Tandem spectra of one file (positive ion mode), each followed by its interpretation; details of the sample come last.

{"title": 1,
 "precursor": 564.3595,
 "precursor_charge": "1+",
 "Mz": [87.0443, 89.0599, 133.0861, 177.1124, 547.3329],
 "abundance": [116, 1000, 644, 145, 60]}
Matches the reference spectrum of dodecaethylene glycol. Formula C24H50O13, ion [M+NH4]+, structure C(CO)OCCOCCOCCOCCOCCOCCOCCOCCOCCOCCOCCO. Isomers are not excluded. Class: Organic oxygen compounds / Organooxygen compounds. RT 4.3 min.
Assigned peaks: 87.0443 C4H7O2+; 89.0599 C4H9O2+ (piece *CCOCCO); 133.0861 C6H13O3+ (piece *CCOCCOCCO); 177.1124 C8H17O4+ (piece *CCOCCOCCOCCO); 547.3329 C24H51O13+

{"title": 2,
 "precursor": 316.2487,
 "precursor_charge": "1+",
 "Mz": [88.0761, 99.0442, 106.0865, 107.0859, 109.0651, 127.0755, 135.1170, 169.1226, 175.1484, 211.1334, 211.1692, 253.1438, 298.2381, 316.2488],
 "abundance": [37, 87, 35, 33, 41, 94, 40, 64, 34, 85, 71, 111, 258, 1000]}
Ion formula C17H34NO4+; adduct and structure open. Estimated probability 0.90. RT 4.4 min.
Assigned peaks: 88.0761 C4H10NO+; 99.0442 C5H7O2+; 106.0865 C4H12NO2+; 107.0859 C8H11+; 109.0651 C7H9O+; 127.0755 C7H11O2+; 135.1170 C10H15+; 169.1226 C10H17O2+; 211.1692 C13H23O2+; 298.2381 C17H32NO3+; 316.2488 C17H34NO4+ precursor

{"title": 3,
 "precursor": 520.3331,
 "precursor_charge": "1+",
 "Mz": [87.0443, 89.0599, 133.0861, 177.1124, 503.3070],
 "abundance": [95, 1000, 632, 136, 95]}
Putatively undecaethylene glycol (C22H46O12, [M+NH4]+): OCCOCCOCCOCCOCCOCCOCCOCCOCCOCCOCCO Isomers are not excluded. (Organic oxygen compounds / Organooxygen compounds). RT 4.1 min.
Assigned peaks: 87.0443 C4H7O2+; 89.0599 C4H9O2+ (piece *CCOCCO); 133.0861 C6H13O3+ (piece *CCOCCOCCO); 177.1124 C8H17O4+ (piece *CCOCCOCCOCCO); 503.3070 C22H47O12+

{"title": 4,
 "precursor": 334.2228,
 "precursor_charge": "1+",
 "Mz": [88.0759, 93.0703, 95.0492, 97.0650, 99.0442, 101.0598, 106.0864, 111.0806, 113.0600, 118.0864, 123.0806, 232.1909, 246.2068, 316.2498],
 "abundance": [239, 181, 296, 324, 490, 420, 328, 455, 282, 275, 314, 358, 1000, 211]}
Ion formula C16H32NO6+; adduct and structure open. Estimated probability 0.95. RT 4.4 min.
Assigned peaks: 93.0703 C7H9+; 95.0492 C6H7O+; 97.0650 C6H9O+; 99.0442 C5H7O2+; 101.0598 C5H9O2+; 111.0806 C7H11O+; 113.0600 C6H9O2+; 232.1909 C12H26NO3+; 246.2068 C13H28NO3+

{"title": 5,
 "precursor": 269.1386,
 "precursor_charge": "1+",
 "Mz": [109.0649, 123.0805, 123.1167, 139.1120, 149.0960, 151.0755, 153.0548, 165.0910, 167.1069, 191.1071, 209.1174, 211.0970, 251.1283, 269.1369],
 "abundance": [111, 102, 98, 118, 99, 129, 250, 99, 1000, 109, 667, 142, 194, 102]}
Formula only (level 4): ion C14H21O5+; adduct uncertain. RT 4.3 min.
Assigned peaks: 109.0649 C7H9O+; 123.1167 C9H15+; 139.1120 C9H15O+; 149.0960 C10H13O+; 151.0755 C9H11O2+; 153.0548 C8H9O3+; 165.0910 C10H13O2+; 167.1069 C10H15O2+; 191.1071 C12H15O2+; 209.1174 C12H17O3+; 211.0970 C11H15O4+; 251.1283 C14H19O4+; 269.1369 C14H21O5+ precursor

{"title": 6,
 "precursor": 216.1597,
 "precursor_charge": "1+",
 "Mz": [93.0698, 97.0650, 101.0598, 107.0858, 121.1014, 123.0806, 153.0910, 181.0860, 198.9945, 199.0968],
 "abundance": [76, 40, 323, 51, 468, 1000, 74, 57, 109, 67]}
Ion C11H22NO3+, likely [M+NH4]+ of C11H18O3; structure open. Estimated probability 0.96. RT 4.2 min.
Assigned peaks: 93.0698 C7H9+; 97.0650 C6H9O+; 101.0598 C5H9O2+; 107.0858 C8H11+; 121.1014 C9H13+; 153.0910 C9H13O2+
Chance of each structure for C11H18O3 [M+NH4]+: undecane-2,5,10-trione, CC(=O)CCCCC(=O)CCC(C)=O (0.05); undecane-2,6,10-trione, CC(=O)CCCC(=O)CCCC(C)=O (0.05); 5-acetylnonane-2,8-dione, CC(=O)CCC(CCC(C)=O)C(C)=O (0.04); something else (0.86)

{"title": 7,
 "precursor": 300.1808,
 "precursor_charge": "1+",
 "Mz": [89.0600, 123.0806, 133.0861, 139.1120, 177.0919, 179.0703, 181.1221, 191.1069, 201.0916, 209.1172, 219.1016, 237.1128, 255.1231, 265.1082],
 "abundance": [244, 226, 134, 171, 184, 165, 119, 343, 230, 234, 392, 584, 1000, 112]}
Ion C15H26NO5+, likely [M+NH4]+ of C15H22O5; structure open. Estimated probability 0.94. RT 4.4 min.
Assigned peaks: 89.0600 C4H9O2+; 133.0861 C6H13O3+; 139.1120 C9H15O+; 181.1221 C11H17O2+; 191.1069 C12H15O2+; 201.0916 C13H13O2+; 209.1172 C12H17O3+; 219.1016 C13H15O3+; 237.1128 C13H17O4+; 255.1231 C13H19O5+

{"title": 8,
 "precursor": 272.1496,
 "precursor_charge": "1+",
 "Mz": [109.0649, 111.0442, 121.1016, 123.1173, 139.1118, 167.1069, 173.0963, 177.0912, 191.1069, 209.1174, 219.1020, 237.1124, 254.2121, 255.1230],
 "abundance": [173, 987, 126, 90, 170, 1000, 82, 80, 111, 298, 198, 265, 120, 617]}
Ion C13H22NO5+, likely [M+NH4]+ of C13H18O5; structure open. Estimated probability 0.97. RT 4.8 min.
Assigned peaks: 109.0649 C7H9O+; 111.0442 C6H7O2+; 121.1016 C9H13+; 123.1173 C9H15+; 139.1118 C9H15O+; 167.1069 C10H15O2+; 173.0963 C12H13O+; 177.0912 C11H13O2+; 191.1069 C12H15O2+; 209.1174 C12H17O3+; 219.1020 C13H15O3+; 237.1124 C13H17O4+; 255.1230 C13H19O5+

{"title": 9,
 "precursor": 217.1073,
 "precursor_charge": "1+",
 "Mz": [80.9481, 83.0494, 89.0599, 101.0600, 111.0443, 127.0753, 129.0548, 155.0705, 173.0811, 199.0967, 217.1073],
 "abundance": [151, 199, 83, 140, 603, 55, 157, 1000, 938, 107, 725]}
Ion formula C10H17O5+; adduct and structure open. Estimated probability 0.99. RT 4.5 min.
Assigned peaks: 83.0494 C5H7O+; 89.0599 C4H9O2+; 101.0600 C5H9O2+; 111.0443 C6H7O2+; 127.0753 C7H11O2+; 129.0548 C6H9O3+; 155.0705 C8H11O3+; 173.0811 C8H13O4+; 199.0967 C10H15O4+; 217.1073 C10H17O5+ precursor

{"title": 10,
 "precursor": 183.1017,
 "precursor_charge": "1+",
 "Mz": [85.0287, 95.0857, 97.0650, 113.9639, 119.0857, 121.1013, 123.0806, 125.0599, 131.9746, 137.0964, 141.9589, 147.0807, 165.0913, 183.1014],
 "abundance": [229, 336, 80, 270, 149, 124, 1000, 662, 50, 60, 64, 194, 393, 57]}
Ion formula C10H15O3+; adduct and structure open. Estimated probability 1.00. RT 4.3 min.
Assigned peaks: 85.0287 C4H5O2+; 95.0857 C7H11+; 97.0650 C6H9O+; 119.0857 C9H11+; 121.1013 C9H13+; 125.0599 C7H9O2+; 137.0964 C9H13O+; 147.0807 C10H11O+; 165.0913 C10H13O2+; 183.1014 C10H15O3+ precursor

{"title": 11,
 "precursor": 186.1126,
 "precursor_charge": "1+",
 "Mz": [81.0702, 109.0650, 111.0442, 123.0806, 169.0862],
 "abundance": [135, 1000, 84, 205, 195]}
Ion C9H16NO3+, likely [M+NH4]+ of C9H12O3; structure open. Estimated probability 0.96. RT 4.1 min.
Assigned peaks: 81.0702 C6H9+; 109.0650 C7H9O+; 111.0442 C6H7O2+; 169.0862 C9H13O3+
Chance of each structure for C9H12O3 [M+NH4]+: 3-methyl-2-(3-oxobutyl)-2H-furan-5-one, CC(=O)CCC1OC(=O)C=C1C (0.08); 3,5-dimethyl-5-(2-oxopropyl)furan-2-one, CC(=O)CC1(C)C=C(C)C(=O)O1 (0.03); something else (0.89)

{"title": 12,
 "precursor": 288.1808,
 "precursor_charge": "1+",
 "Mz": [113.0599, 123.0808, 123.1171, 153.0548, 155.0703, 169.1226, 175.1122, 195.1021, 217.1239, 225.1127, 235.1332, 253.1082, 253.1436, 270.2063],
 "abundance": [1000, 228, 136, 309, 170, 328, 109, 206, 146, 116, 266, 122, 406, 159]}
Ion C14H26NO5+, likely [M+NH4]+ of C14H22O5; structure open. Estimated probability 0.90. RT 4.6 min.
Assigned peaks: 113.0599 C6H9O2+; 123.1171 C9H15+; 153.0548 C8H9O3+; 155.0703 C8H11O3+; 169.1226 C10H17O2+; 175.1122 C12H15O+; 195.1021 C11H15O3+; 225.1127 C12H17O4+; 235.1332 C14H19O3+; 253.1436 C14H21O4+

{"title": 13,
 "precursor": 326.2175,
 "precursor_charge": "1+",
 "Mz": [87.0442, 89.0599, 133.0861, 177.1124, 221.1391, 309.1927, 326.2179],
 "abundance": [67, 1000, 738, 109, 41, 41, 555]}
Ion C14H32NO7+, likely [M+NH4]+ of C14H28O7; structure open. Estimated probability 0.93. RT 3.9 min.
Assigned peaks: 87.0442 C4H7O2+; 89.0599 C4H9O2+; 133.0861 C6H13O3+; 177.1124 C8H17O4+; 221.1391 C10H21O5+; 326.2179 C14H32NO7+ precursor
Chance of each structure: 21-Crown-7, C1COCCOCCOCCOCCOCCOCCO1 as [M+NH4]+ (0.45); C=COCCOCCOCCOCCOCCOCCO as [M+NH4]+ (0.12); 2-methyl-1,3,6,9,12,15,18-heptaoxacycloicosane, CC1OCCOCCOCCOCCOCCOCCO1 as [M+NH4]+ (0.07); NCCOCCOCCOCCOCCOCCOCCO as [M+H]+ (0.03); something else (0.33)

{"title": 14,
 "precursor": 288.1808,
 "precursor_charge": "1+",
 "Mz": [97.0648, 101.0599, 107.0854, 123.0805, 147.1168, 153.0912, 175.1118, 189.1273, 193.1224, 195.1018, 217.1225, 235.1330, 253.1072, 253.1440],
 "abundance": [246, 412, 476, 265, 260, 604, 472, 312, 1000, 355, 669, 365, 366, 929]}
Ion C14H26NO5+, likely [M+NH4]+ of C14H22O5; structure open. Estimated probability 0.94. RT 4.2 min.
Assigned peaks: 97.0648 C6H9O+; 101.0599 C5H9O2+; 107.0854 C8H11+; 147.1168 C11H15+; 153.0912 C9H13O2+; 175.1118 C12H15O+; 189.1273 C13H17O+; 193.1224 C12H17O2+; 195.1018 C11H15O3+; 217.1225 C14H17O2+; 235.1330 C14H19O3+; 253.1440 C14H21O4+

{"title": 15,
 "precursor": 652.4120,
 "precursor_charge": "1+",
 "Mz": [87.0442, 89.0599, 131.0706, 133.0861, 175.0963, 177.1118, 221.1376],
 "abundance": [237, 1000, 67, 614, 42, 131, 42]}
Formula C28H58O15, ion [M+NH4]+. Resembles HO-PEG14-OH (C(COCCOCCO)OCCOCCOCCOCCOCCOCCOCCOCCOCCOCCOCCO) but not peak for peak; possibly an isomer. RT 4.6 min.
Assigned peaks: 87.0442 C4H7O2+; 89.0599 C4H9O2+; 131.0706 C6H11O3+; 133.0861 C6H13O3+; 175.0963 C8H15O4+; 177.1118 C8H17O4+

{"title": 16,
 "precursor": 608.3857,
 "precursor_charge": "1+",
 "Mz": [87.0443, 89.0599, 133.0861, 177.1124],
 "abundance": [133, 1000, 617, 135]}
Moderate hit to HO-PEG13-OH, C(COCCOCCOCCOCCOCCOCCOCCOCCO)OCCOCCOCCOCCO; C26H54O14 as [M+NH4]+. The formula is firmer than the structure. RT 4.4 min.
Assigned peaks: 87.0443 C4H7O2+; 89.0599 C4H9O2+; 133.0861 C6H13O3+; 177.1124 C8H17O4+

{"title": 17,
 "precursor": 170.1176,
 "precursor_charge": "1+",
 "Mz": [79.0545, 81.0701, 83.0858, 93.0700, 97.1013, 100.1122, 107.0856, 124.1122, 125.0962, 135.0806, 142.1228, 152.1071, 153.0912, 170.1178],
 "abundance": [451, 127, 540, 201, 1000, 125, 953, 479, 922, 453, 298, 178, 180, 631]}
Ion formula C9H16NO2+; adduct and structure open. Estimated probability 1.00. RT 3.9 min.
Assigned peaks: 79.0545 C6H7+; 81.0701 C6H9+; 83.0858 C6H11+; 93.0700 C7H9+; 97.1013 C7H13+; 100.1122 C6H14N+; 107.0856 C8H11+; 124.1122 C8H14N+; 125.0962 C8H13O+; 135.0806 C9H11O+; 142.1228 C8H16NO+; 152.1071 C9H14NO+; 153.0912 C9H13O2+; 170.1178 C9H16NO2+ precursor

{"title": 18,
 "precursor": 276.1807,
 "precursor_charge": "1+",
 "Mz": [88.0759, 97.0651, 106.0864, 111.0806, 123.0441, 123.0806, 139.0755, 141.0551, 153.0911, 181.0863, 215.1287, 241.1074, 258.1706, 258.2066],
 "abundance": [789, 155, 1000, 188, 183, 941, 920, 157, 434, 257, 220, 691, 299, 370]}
Ion C13H26NO5+, likely [M+H]+ of C13H25NO5; structure open. Estimated probability 0.90. RT 3.9 min.
Assigned peaks: 88.0759 C4H10NO+; 97.0651 C6H9O+; 106.0864 C4H12NO2+; 111.0806 C7H11O+; 123.0441 C7H7O2+; 139.0755 C8H11O2+; 141.0551 C7H9O3+; 181.0863 C10H13O3+; 215.1287 C11H19O4+; 258.1706 C13H24NO4+

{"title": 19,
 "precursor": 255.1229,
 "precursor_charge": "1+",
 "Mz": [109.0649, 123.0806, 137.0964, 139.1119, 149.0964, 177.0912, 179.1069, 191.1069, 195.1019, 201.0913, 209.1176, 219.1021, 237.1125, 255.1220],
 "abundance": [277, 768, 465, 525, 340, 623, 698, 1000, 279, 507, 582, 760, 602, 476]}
Ion formula C13H19O5+; adduct and structure open. Estimated probability 1.00. RT 4.5 min.
Assigned peaks: 109.0649 C7H9O+; 137.0964 C9H13O+; 139.1119 C9H15O+; 149.0964 C10H13O+; 177.0912 C11H13O2+; 179.1069 C11H15O2+; 191.1069 C12H15O2+; 195.1019 C11H15O3+; 201.0913 C13H13O2+; 209.1176 C12H17O3+; 219.1021 C13H15O3+; 237.1125 C13H17O4+; 255.1220 C13H19O5+ precursor

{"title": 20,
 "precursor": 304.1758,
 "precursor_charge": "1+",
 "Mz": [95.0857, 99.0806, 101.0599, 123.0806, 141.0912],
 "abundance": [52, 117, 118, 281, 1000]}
Ion formula C14H26NO6+; adduct and structure open. Estimated probability 1.00. RT 4.5 min.
Assigned peaks: 95.0857 C7H11+; 99.0806 C6H11O+; 101.0599 C5H9O2+; 141.0912 C8H13O2+

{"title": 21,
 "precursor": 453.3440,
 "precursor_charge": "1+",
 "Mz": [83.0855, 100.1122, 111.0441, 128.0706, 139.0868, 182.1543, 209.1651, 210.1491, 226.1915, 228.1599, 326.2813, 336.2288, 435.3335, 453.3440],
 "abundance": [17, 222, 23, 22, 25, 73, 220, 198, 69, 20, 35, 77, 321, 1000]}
Ion formula C24H45N4O4+; adduct and structure open. Likely class: Lactams. Estimated probability 1.00. RT 4.5 min.
Assigned peaks: 83.0855 C6H11+; 100.1122 C6H14N+; 111.0441 C6H7O2+; 128.0706 C6H10NO2+; 139.0868 C7H11N2O+; 182.1543 C11H20NO+; 209.1651 C12H21N2O+; 210.1491 C12H20NO2+; 226.1915 C12H24N3O+; 228.1599 C12H22NO3+; 326.2813 C18H36N3O2+; 336.2288 C18H30N3O3+; 435.3335 C24H43N4O3+; 453.3440 C24H45N4O4+ precursor

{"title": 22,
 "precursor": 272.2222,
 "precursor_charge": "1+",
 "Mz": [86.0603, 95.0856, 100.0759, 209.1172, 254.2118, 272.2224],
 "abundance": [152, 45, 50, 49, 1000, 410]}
Ion formula C15H30NO3+; adduct and structure open. Estimated probability 0.99. RT 4.3 min.
Assigned peaks: 86.0603 C4H8NO+; 95.0856 C7H11+; 100.0759 C5H10NO+; 254.2118 C15H28NO2+; 272.2224 C15H30NO3+ precursor

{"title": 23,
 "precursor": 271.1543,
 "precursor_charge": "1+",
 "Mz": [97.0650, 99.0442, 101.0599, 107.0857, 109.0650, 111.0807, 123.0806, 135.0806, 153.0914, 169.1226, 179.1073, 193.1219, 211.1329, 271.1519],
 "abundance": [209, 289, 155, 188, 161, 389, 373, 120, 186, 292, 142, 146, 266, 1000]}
No confident match or formula. RT 4.4 min.

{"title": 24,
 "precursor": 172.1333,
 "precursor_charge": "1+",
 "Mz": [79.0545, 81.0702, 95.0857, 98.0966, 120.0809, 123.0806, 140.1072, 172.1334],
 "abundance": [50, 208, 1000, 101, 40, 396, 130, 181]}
Ion formula C9H18NO2+; adduct and structure open. Estimated probability 0.97. RT 4.7 min.
Assigned peaks: 79.0545 C6H7+; 81.0702 C6H9+; 95.0857 C7H11+; 98.0966 C6H12N+; 120.0809 C8H10N+; 140.1072 C8H14NO+; 172.1334 C9H18NO2+ precursor

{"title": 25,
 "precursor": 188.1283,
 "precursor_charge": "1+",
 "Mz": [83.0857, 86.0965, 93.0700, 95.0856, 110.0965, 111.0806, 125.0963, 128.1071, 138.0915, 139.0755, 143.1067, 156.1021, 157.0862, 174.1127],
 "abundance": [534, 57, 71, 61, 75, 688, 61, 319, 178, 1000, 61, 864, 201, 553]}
Ion C9H18NO3+, likely [M+H]+ of C9H17NO3; structure open. Likely class: Fatty Acyls. Estimated probability 0.93. RT 4.5 min.
Assigned peaks: 83.0857 C6H11+; 86.0965 C5H12N+; 93.0700 C7H9+; 95.0856 C7H11+; 110.0965 C7H12N+; 111.0806 C7H11O+; 125.0963 C8H13O+; 128.1071 C7H14NO+; 138.0915 C8H12NO+; 139.0755 C8H11O2+; 143.1067 C8H15O2+; 156.1021 C8H14NO2+; 157.0862 C8H13O3+; 174.1127 C8H16NO3+
Chance of each structure for C9H17NO3 [M+H]+: methyl 8-amino-8-oxooctanoate, COC(=O)CCCCCCC(N)=O (0.35); 9-amino-9-oxononanoic acid, NC(=O)CCCCCCCC(=O)O (0.04); something else (0.61)

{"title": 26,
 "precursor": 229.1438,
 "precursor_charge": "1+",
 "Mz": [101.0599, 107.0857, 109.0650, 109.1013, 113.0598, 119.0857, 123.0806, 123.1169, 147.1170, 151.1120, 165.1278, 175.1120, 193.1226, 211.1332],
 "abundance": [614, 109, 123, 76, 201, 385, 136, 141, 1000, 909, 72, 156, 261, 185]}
Ion formula C12H21O4+; adduct and structure open. Estimated probability 1.00. RT 4.6 min.
Assigned peaks: 101.0599 C5H9O2+; 107.0857 C8H11+; 109.0650 C7H9O+; 109.1013 C8H13+; 113.0598 C6H9O2+; 119.0857 C9H11+; 123.1169 C9H15+; 147.1170 C11H15+; 151.1120 C10H15O+; 165.1278 C11H17O+; 175.1120 C12H15O+; 193.1226 C12H17O2+; 211.1332 C12H19O3+

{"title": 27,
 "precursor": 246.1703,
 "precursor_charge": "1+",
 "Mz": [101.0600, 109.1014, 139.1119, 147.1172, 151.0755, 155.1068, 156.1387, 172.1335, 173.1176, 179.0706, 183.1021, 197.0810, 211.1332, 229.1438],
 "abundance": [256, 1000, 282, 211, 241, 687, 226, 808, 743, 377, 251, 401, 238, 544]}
Ion formula C12H24NO4+; adduct and structure open. Estimated probability 1.00. RT 4.5 min.
Assigned peaks: 101.0600 C5H9O2+; 109.1014 C8H13+; 139.1119 C9H15O+; 147.1172 C11H15+; 151.0755 C9H11O2+; 155.1068 C9H15O2+; 156.1387 C9H18NO+; 172.1335 C9H18NO2+; 173.1176 C9H17O3+; 183.1021 C10H15O3+; 211.1332 C12H19O3+; 229.1438 C12H21O4+

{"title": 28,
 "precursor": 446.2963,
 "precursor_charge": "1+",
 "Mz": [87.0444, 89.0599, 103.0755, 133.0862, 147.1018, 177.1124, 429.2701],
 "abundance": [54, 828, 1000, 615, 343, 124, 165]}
Ion C19H44NO10+, likely [M+NH4]+ of C19H40O10; structure open. Likely class: Organooxygen compounds. Estimated probability 0.98. RT 4.3 min.
Assigned peaks: 87.0444 C4H7O2+; 89.0599 C4H9O2+; 103.0755 C5H11O2+; 133.0862 C6H13O3+; 147.1018 C7H15O3+; 177.1124 C8H17O4+; 429.2701 C19H41O10+
Chance of each structure for C19H40O10 [M+NH4]+: nonaethylene glycol monomethyl ether, COCCOCCOCCOCCOCCOCCOCCOCCOCCO (0.50); something else (0.50)

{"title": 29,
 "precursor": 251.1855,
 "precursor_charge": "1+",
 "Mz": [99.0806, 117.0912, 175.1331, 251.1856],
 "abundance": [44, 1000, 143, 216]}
Ion formula C12H27O5+; adduct and structure open. Likely class: Organooxygen compounds. Estimated probability 1.00. RT 4.5 min.
Assigned peaks: 99.0806 C6H11O+; 117.0912 C6H13O2+; 175.1331 C9H19O3+; 251.1856 C12H27O5+ precursor

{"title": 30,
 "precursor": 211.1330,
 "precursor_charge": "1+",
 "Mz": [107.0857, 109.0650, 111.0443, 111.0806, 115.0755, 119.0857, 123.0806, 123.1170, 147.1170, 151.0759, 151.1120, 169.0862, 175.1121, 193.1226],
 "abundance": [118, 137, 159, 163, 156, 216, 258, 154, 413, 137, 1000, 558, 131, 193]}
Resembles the [M+H]+ spectrum of Methyl jasmonate (CCC=CCC1C(=O)CCC1CC(=O)OC, m/z 225.1485); the precursor differs by -CH2. Likely C12H18O3, observed as [M+H]+. Treat the relationship as a lead only. May be an in-source fragment of scan 26. RT 4.5 min.
Assigned peaks: 107.0857 C8H11+; 109.0650 C7H9O+; 111.0806 C7H11O+; 119.0857 C9H11+; 123.1170 C9H15+; 147.1170 C11H15+; 151.0759 C9H11O2+; 151.1120 C10H15O+; 169.0862 C9H13O3+; 175.1121 C12H15O+; 193.1226 C12H17O2+

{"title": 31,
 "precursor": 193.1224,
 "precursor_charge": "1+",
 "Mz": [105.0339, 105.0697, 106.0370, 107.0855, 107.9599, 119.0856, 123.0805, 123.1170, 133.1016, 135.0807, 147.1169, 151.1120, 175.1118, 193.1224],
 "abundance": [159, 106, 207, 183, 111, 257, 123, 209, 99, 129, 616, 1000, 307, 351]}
Ion formula C12H17O2+; adduct and structure open. Estimated probability 1.00. Co-elutes with scan 26, which gives this ion as a fragment: possibly formed in the source. RT 4.6 min.
Assigned peaks: 105.0339 C7H5O+; 105.0697 C8H9+; 107.0855 C8H11+; 119.0856 C9H11+; 123.1170 C9H15+; 133.1016 C10H13+; 135.0807 C9H11O+; 147.1169 C11H15+; 151.1120 C10H15O+; 175.1118 C12H15O+; 193.1224 C12H17O2+ precursor

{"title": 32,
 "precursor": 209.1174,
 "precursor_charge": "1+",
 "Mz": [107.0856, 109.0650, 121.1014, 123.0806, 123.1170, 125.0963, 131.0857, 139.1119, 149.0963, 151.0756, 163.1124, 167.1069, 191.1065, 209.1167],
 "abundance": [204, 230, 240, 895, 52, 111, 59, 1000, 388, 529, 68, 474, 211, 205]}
Ion formula C12H17O3+; adduct and structure open. Estimated probability 1.00. RT 4.1 min.
Assigned peaks: 107.0856 C8H11+; 109.0650 C7H9O+; 121.1014 C9H13+; 123.1170 C9H15+; 125.0963 C8H13O+; 131.0857 C10H11+; 139.1119 C9H15O+; 149.0963 C10H13O+; 151.0756 C9H11O2+; 163.1124 C11H15O+; 167.1069 C10H15O2+; 191.1065 C12H15O2+; 209.1167 C12H17O3+ precursor

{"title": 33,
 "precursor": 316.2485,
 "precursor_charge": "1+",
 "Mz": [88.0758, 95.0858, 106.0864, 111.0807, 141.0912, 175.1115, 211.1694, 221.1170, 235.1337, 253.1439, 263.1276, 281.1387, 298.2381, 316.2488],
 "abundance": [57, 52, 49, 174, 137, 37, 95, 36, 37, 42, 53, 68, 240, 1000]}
Ion formula C17H34NO4+; adduct and structure open. Estimated probability 0.97. RT 4.7 min.
Assigned peaks: 88.0758 C4H10NO+; 95.0858 C7H11+; 106.0864 C4H12NO2+; 111.0807 C7H11O+; 141.0912 C8H13O2+; 211.1694 C13H23O2+; 298.2381 C17H32NO3+; 316.2488 C17H34NO4+ precursor

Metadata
Source given for the study: Ocean Environmental Samples
Acquired on: Q Exactive
Sample: method: Q Exactive LC-MS
Study: 220420 PlumesBlooms EnvMetabOrbi
Tags: Ocean
